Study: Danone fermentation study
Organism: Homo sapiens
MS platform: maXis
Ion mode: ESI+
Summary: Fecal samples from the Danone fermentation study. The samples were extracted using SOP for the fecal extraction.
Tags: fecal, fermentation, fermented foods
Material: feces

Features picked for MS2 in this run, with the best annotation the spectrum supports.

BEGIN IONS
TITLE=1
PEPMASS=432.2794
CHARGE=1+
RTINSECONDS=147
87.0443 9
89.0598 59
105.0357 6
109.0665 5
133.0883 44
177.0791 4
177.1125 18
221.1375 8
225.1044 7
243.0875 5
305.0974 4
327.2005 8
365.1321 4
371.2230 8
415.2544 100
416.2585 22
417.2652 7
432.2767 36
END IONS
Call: The ion is C18H42NO10+. Likely class: Organooxygen compounds. Estimated probability 1.00.
Assigned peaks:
  87.0443 = C4H7O2+
  89.0598 = C4H9O2+
  177.1125 = C8H17O4+
  221.1375 = C10H21O5+
  327.2005 = C14H31O8+
  415.2544 = C18H39O10+
  432.2767 = C18H42NO10+ precursor

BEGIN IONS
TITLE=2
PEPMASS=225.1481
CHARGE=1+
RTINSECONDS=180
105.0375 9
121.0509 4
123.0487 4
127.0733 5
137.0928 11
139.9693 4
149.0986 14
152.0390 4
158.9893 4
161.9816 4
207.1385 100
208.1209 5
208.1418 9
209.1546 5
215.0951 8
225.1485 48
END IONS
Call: The ion is C13H21O3+. Estimated probability 0.91.
Assigned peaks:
  207.1385 = C13H19O2+
  225.1485 = C13H21O3+ precursor

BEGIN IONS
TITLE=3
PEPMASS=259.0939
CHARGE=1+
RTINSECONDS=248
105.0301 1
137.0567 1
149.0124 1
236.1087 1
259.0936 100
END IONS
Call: The ion is C13H16NaO4+. Estimated probability 0.94.
Assigned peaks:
  105.0301 = C5H6NaO+
  137.0567 = C6H10NaO2+
  259.0936 = C13H16NaO4+ precursor
Possible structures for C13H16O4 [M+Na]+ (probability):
  CCCOC(=O)C(C)OC(=O)c1ccccc1 (in silico) (0.04)
  (2-methoxyoxan-3-yl) benzoate, COC1OCCCC1OC(=O)c1ccccc1 (0.04)
  (5-methoxyoxolan-3-yl)methyl benzoate, COC1CC(COC(=O)c2ccccc2)CO1 (0.03)
  something else (0.89)

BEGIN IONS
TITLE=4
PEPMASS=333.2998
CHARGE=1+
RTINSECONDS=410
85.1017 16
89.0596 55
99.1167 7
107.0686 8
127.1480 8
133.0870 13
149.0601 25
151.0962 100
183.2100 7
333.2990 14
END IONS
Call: The ion is C19H41O4+. Likely class: Organooxygen compounds. Estimated probability 1.00.
Assigned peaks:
  85.1017 = C6H13+
  99.1167 = C7H15+
  127.1480 = C9H19+
  151.0962 = C6H15O4+
  183.2100 = C13H27+
  333.2990 = C19H41O4+ precursor

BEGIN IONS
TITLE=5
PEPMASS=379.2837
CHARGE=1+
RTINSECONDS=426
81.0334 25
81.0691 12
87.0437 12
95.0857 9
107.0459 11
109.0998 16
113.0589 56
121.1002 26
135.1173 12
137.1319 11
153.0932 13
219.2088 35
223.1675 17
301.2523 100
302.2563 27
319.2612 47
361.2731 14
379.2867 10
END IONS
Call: The ion is C23H39O4+. Estimated probability 1.00.
Assigned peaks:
  81.0334 = C5H5O+
  81.0691 = C6H9+
  87.0437 = C4H7O2+
  95.0857 = C7H11+
  113.0589 = C6H9O2+
  121.1002 = C9H13+
  135.1173 = C10H15+
  137.1319 = C10H17+
  301.2523 = C21H33O+
  319.2612 = C21H35O2+
  361.2731 = C23H37O3+
  379.2867 = C23H39O4+ precursor

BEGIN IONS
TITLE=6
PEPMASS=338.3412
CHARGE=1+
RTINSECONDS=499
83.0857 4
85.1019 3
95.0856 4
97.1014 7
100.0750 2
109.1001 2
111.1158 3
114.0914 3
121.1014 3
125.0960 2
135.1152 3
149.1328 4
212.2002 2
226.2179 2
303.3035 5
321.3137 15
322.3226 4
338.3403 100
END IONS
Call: The ion is C22H44NO+. Estimated probability 1.00.
Assigned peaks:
  83.0857 = C6H11+
  85.1019 = C6H13+
  95.0856 = C7H11+
  97.1014 = C7H13+
  100.0750 = C5H10NO+
  109.1001 = C8H13+
  111.1158 = C8H15+
  114.0914 = C6H12NO+
  121.1014 = C9H13+
  125.0960 = C8H13O+
  149.1328 = C11H17+
  212.2002 = C13H26NO+
  303.3035 = C22H39+
  321.3137 = C22H41O+
  338.3403 = C22H44NO+ precursor

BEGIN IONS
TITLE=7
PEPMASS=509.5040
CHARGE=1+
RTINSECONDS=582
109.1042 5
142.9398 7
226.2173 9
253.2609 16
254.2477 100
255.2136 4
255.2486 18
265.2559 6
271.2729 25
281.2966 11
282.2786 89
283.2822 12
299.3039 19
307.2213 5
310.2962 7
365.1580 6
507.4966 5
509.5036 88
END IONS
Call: C32H65N2O2+; most likely C32H64N2O2 as [M+H]+. No structure assigned. Estimated probability 0.91.
Assigned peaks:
  226.2173 = C14H28NO+
  254.2477 = C16H32NO+
  271.2729 = C16H35N2O+
  282.2786 = C18H36NO+
  299.3039 = C18H39N2O+
  509.5036 = C32H65N2O2+ precursor
Possible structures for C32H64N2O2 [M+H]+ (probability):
  N-[2-(tetradecanoylamino)ethyl]hexadecanamide, CCCCCCCCCCCCCCCC(=O)NCCNC(=O)CCCCCCCCCCCCC (0.50)
  something else (0.50)
